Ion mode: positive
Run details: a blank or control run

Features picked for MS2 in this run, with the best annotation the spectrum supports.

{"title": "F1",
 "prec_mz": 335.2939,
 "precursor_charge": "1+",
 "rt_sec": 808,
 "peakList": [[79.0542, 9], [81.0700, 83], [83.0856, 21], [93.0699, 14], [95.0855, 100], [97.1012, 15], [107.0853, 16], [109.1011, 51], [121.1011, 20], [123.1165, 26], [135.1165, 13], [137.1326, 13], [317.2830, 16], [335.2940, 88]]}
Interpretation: Fragments: 95.0855 C7H11+, 81.0700 C6H9+. Composition C22H39O2+; not identified further. (p = 1.00)

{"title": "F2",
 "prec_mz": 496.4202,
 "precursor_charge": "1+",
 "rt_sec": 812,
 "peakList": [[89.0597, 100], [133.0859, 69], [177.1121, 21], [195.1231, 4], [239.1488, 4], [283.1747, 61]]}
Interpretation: Assigned ions: 283.1747 C12H27O7+, 195.1231 C8H19O5+. Ion C26H58NO7+, likely [M+NH4]+ of C26H54O7; structure open. Class: Organooxygen compounds. (p = 0.92).
Possible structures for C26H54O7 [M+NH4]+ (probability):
  3,6,9,12,15,18-Hexaoxadotriacontan-1-ol, CCCCCCCCCCCCCCOCCOCCOCCOCCOCCOCCO (0.30)
  CCCCCCCCCCCCC(C)OCCOCCOCCOCCOCCOCCO (in silico) (0.07)
  other (0.63)

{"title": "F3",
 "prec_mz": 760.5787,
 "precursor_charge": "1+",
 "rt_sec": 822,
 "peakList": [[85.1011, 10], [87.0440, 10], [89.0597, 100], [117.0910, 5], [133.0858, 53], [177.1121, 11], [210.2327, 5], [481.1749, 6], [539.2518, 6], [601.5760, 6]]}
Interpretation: Peaks explained: 601.5760 C37H77O5+, 177.1121 C8H17O4+, 133.0858 C6H13O3+, 89.0597 C4H9O2+, 87.0440 C4H7O2+, 85.1011 C6H13+. Ion C38H82NO13+, likely [M+NH4]+ of C38H78O13; structure open. Class: Organooxygen compounds. (p = 0.94).
Possible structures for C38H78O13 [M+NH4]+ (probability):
  CCCCCCCCCCCCCCOCCOCCOCCOCCOCCOCCOCCOCCOCCOCCOCCOCCO (0.30)
  other (0.70)

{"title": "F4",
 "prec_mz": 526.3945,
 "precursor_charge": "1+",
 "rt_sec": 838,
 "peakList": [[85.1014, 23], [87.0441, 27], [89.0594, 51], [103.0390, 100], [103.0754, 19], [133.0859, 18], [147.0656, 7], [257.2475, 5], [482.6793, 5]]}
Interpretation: Peaks explained: 103.0390 C4H7O3+, 89.0594 C4H9O2+, 87.0441 C4H7O2+, 85.1014 C6H13+. Ion C26H56NO9+, likely [M+NH4]+ of C26H52O9; structure open. Class: Carboxylic acids and derivatives. (p = 0.99).
Possible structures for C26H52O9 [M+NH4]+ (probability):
  CCCCCCCCCCCCOCCOCCOCCOCCOCCOCCOCC(=O)O (0.24)
  other (0.76)

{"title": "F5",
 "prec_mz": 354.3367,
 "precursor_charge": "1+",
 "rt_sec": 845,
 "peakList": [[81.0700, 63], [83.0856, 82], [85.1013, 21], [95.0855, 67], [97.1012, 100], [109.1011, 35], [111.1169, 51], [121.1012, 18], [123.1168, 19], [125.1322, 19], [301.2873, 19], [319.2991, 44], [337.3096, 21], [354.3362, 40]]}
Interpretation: Assigned ions: 97.1012 C7H13+, 95.0855 C7H11+, 83.0856 C6H11+. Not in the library, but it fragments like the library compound (NCCCCCCCCCCCCCCCC(=O)C1CCCCC1) offset by +15.9949 = +O. Ion C22H44NO2+, neutral C22H43NO2. The link is tentative.

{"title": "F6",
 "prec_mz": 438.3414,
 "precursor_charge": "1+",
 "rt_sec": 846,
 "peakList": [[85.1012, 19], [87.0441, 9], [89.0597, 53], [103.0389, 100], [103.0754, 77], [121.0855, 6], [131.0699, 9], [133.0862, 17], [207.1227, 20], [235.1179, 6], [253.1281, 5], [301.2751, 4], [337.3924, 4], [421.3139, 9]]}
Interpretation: Main product ions: 103.0754 C5H11O2+, 103.0389 C4H7O3+, 89.0597 C4H9O2+. Ion C22H48NO7+, likely [M+NH4]+ of C22H44O7; structure open. (p = 0.98).
Possible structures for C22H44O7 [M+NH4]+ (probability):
  3,6,9,12,15-Pentaoxaheptacosanoicacid, CCCCCCCCCCCCOCCOCCOCCOCCOCC(=O)O (0.49)
  other (0.51)

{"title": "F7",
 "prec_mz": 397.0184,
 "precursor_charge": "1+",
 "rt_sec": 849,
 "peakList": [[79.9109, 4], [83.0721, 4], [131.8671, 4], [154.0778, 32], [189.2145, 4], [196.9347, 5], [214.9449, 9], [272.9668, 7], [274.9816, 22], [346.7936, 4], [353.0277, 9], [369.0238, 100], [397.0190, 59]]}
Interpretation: No annotation.

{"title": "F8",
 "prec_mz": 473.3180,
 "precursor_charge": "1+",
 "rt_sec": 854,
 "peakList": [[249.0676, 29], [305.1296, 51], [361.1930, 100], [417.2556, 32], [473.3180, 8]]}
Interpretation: Ion C29H46O3P+, likely [M+H]+ of C29H45O3P; structure open. Class: Benzene and substituted derivatives. (p = 0.93).
Possible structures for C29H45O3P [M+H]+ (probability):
  CC(C)(C)c1ccc(OP(C)(=O)Oc2ccc(C(C)(C)C)cc2C(C)(C)C)c(C(C)(C)C)c1 (0.25)
  bis(2,4-ditert-butylphenyl) methyl phosphite, COP(Oc1ccc(C(C)(C)C)cc1C(C)(C)C)Oc1ccc(C(C)(C)C)cc1C(C)(C)C (0.14)
  Cc1cc(C(C)(C)C)c(OP(O)Oc2ccc(C(C)(C)C)cc2C(C)(C)C)c(C(C)(C)C)c1 (0.11)
  other (0.50)

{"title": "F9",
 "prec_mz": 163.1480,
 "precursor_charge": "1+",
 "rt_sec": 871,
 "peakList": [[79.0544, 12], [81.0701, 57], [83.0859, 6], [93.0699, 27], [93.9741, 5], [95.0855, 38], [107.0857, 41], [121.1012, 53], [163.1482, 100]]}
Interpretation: Main product ions: 121.1012 C9H13+, 107.0857 C8H11+, 95.0855 C7H11+, 93.0699 C7H9+, 81.0701 C6H9+, 79.0544 C6H7+. Composition C12H19+; not identified further. (p = 1.00)

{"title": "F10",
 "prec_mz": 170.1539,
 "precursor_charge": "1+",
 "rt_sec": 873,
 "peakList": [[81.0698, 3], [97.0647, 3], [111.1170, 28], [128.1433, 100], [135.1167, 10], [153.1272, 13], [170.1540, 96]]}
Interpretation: Assigned ions: 153.1272 C10H17O+, 135.1167 C10H15+, 128.1433 C8H18N+, 111.1170 C8H15+. Composition C10H20NO+; not identified further. (p = 1.00)

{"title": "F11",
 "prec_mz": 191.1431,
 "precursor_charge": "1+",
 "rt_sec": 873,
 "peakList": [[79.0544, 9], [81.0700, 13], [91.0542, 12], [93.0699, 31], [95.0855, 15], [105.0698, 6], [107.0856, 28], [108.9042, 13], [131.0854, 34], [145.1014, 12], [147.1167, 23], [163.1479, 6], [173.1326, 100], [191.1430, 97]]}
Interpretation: Fragments: 173.1326 C13H17+, 131.0854 C10H11+, 93.0699 C7H9+. Composition C13H19O+; not identified further. (p = 1.00)

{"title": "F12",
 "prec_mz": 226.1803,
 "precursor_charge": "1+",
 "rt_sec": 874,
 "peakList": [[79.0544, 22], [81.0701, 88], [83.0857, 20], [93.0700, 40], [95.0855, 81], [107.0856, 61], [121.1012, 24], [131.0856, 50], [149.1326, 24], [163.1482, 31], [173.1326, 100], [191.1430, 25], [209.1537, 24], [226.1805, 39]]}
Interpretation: Peaks explained: 173.1326 C13H17+, 95.0855 C7H11+, 81.0701 C6H9+. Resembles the [M+H-H2O]+ spectrum of Brassylic acid (O=C(O)CCCCCCCCCCCC(=O)O, m/z 227.1642); the precursor differs by +HN -O. Ion formula C13H24NO2+. Probably O replaced by NH (such as acid to amide); the site is not known. The link is tentative.

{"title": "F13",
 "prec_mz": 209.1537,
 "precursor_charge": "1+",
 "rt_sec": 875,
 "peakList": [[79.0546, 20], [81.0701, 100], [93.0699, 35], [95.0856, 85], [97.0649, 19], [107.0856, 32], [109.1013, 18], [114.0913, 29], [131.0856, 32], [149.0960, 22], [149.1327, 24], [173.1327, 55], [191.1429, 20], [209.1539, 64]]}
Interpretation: Peaks explained: 173.1327 C13H17+, 95.0856 C7H11+, 81.0701 C6H9+. Composition C13H21O2+; not identified further. (p = 1.00) Co-elutes with F12, which gives this ion as a fragment: possibly formed in the source.

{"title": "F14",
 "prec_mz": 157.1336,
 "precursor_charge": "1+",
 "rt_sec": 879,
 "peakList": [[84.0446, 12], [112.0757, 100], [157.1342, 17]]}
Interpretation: Assigned ions: 112.0757 C6H10NO+, 84.0446 C4H6NO+. Ion C8H17N2O+, likely [M+H]+ of C8H16N2O; structure open. (p = 0.95).
Possible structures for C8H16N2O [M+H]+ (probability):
  N-[3-(dimethylamino)propyl]prop-2-enamide, C=CC(=O)NCCCN(C)C (0.16)
  other (0.84)

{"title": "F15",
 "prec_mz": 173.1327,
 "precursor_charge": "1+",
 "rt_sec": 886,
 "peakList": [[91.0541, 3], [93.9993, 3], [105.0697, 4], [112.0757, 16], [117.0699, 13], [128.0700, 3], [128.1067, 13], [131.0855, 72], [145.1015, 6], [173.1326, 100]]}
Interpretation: Fragments: 145.1015 C11H13+, 131.0855 C10H11+, 117.0699 C9H9+. Composition C13H17+; not identified further. (p = 0.99).
Possible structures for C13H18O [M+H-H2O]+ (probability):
  2-(5,6,7,8-tetrahydronaphthalen-2-yl)propan-2-ol, CC(C)(O)c1ccc2c(c1)CCCC2 (0.14)
  2-methyl-6-propan-2-yl-2,3-dihydro-1H-inden-1-ol, CC(C)c1ccc2c(c1)C(O)C(C)C2 (0.04)
  2-(5,6,7,8-tetrahydronaphthalen-1-yl)propan-2-ol, CC(C)(O)c1cccc2c1CCCC2 (0.03)
  other (0.79)

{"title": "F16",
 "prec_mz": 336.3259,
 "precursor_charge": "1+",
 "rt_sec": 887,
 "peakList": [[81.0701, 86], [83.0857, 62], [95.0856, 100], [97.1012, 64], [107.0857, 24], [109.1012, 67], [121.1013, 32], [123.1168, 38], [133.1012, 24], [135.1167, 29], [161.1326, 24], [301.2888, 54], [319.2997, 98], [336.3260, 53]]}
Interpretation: Fragment formulas: 319.2997 C22H39O+, 95.0856 C7H11+. Composition C22H42NO+; not identified further. (p = 0.99)

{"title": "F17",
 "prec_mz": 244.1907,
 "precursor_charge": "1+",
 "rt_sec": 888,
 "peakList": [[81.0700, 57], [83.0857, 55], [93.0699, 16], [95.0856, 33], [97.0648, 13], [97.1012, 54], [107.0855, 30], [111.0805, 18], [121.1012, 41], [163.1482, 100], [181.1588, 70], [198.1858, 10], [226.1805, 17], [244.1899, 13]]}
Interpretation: Fragment formulas: 181.1588 C12H21O+, 163.1482 C12H19+, 81.0700 C6H9+. Composition C13H26NO3+; not identified further. (p = 1.00)

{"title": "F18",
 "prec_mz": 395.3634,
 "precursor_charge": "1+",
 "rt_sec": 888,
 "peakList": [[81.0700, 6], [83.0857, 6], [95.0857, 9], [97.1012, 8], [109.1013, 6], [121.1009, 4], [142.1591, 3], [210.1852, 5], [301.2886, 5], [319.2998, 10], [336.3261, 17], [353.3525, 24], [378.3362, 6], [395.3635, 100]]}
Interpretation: Main product ions: 353.3525 C22H45N2O+, 336.3261 C22H42NO+, 319.2998 C22H39O+, 97.1012 C7H13+, 95.0857 C7H11+, 83.0857 C6H11+. Composition C24H47N2O2+; not identified further. (p = 0.95)

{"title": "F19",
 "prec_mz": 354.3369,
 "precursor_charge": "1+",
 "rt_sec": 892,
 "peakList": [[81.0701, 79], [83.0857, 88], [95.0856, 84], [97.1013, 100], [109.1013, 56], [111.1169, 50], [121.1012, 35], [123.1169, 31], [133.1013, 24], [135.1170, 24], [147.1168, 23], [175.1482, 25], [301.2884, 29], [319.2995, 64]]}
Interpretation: Fragments: 97.1013 C7H13+, 83.0857 C6H11+. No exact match. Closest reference: a known compound, NCCCCCCCCCCCCCCCC(=O)C1CCCCC1 ([M+H]+ 338.3417), shifted by +15.9949 (+O). Ion C22H44NO2+, neutral C22H43NO2. Treat the relationship as a lead only.

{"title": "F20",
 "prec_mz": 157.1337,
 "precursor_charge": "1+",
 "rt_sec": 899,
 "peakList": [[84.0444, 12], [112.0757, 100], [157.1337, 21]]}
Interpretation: Ion C8H17N2O+, likely [M+H]+ of C8H16N2O; structure open. (p = 0.95).
Possible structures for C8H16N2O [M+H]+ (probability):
  N-[3-(dimethylamino)propyl]prop-2-enamide, C=CC(=O)NCCCN(C)C (0.16)
  other (0.84)

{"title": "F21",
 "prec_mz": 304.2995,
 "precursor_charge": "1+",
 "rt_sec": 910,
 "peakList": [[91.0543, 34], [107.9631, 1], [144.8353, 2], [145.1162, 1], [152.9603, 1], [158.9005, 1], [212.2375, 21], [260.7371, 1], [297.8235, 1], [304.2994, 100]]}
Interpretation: Peaks explained: 212.2375 C14H30N+, 91.0543 C7H7+. Composition C21H38N+; not identified further. Class: Benzene and substituted derivatives. (p = 1.00)

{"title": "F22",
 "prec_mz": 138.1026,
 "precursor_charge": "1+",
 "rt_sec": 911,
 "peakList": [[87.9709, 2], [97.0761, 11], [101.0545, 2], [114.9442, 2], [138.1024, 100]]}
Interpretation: Composition C7H12N3+; not identified further. (p = 0.99)

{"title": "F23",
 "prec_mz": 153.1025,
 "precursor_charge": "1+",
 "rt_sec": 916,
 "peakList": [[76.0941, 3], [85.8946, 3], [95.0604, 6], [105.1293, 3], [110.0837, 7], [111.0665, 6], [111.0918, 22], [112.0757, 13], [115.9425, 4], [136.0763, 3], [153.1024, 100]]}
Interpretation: Composition C8H13N2O+; not identified further. (p = 0.96)

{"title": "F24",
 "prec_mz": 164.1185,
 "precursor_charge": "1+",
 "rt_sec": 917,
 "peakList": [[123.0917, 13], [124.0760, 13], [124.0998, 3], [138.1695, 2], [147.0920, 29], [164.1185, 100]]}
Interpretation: Peaks explained: 147.0920 C9H11N2+, 123.0917 C7H11N2+. Composition C9H14N3+; not identified further. (p = 1.00)

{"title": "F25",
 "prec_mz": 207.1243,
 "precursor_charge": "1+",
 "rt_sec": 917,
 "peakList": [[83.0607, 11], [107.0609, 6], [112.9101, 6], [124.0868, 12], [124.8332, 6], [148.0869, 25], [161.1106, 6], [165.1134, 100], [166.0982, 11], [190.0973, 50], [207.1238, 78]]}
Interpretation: Composition C10H15N4O+; not identified further. (p = 1.00)

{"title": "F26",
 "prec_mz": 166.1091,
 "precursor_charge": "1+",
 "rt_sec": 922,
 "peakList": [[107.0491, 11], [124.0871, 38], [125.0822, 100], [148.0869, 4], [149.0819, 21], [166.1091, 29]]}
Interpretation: Main product ions: 125.0822 C5H9N4+, 124.0871 C6H10N3+. Composition C7H12N5+; not identified further. (p = 1.00)

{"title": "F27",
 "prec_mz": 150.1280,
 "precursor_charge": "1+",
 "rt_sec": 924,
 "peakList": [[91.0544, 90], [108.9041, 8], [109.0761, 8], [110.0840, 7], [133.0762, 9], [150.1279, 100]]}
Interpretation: Composition C10H16N+; not identified further. Class: Benzene and substituted derivatives. (p = 1.00)
